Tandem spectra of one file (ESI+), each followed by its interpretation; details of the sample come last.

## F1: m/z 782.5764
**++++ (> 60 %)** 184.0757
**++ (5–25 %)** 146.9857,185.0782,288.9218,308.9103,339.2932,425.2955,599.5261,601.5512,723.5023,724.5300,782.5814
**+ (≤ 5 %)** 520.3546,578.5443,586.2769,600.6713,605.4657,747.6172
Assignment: The ion is C42H82NNaO8P+. Likely class: Glycerophospholipids. Another ion of the same compound would help confirm this. tR 507 s.

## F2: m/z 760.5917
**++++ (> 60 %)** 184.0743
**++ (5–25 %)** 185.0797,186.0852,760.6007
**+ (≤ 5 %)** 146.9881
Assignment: [M+H]+ of PC 34:1, C42H82NO8P. tR 507 s.

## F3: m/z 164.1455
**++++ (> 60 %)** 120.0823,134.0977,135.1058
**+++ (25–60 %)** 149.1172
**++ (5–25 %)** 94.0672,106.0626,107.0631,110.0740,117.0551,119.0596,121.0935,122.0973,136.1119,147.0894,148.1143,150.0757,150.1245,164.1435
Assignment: C11H18N+; most likely C11H17N as [M+H]+. No structure assigned. Likely class: Pyridines and derivatives. tR 581 s.

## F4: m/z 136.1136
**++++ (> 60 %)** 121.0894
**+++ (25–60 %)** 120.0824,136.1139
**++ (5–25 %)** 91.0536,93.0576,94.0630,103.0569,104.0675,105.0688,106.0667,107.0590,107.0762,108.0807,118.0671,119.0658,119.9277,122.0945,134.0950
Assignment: The ion is C9H14N+. Likely class: Pyridines and derivatives. tR 615 s.

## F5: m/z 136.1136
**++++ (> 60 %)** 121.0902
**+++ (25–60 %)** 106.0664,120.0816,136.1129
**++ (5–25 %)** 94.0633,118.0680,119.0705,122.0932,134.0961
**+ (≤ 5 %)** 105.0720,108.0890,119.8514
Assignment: The ion is C9H14N+. Likely class: Pyridines and derivatives. tR 650 s.

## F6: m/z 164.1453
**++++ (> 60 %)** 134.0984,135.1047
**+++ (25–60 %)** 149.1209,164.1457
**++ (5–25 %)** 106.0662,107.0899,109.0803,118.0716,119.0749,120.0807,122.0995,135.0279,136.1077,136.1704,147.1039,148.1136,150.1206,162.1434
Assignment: C11H18N+; most likely C11H17N as [M+H]+. No structure assigned. tR 716 s.

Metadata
Source: Homo sapiens
Acquired on: maXis
Preparation in this study: Sputum extracted sequentially with ethyl acetate then methanol, dried and redissolved in methanol. Bruker maXis qTOF, water/acetonitrile gradient with 0.1% formic acid, 840 s run, positive ion data-dependent MS/MS.
Study design: Longitudinal sputum samples from cystic fibrosis patients were profiled by untargeted LC-MS/MS to see how the sputum metabolome changes through pulmonary exacerbation, treatment and stable periods. The design also examines patient-to-patient variation, including one patient followed over several exacerbations.
This injection: material: sputum; method: Bruker maXis qTOF, positive mode, LC-MS/MS; extract: ethyl acetate then methanol; clinical group: cystic fibrosis
Data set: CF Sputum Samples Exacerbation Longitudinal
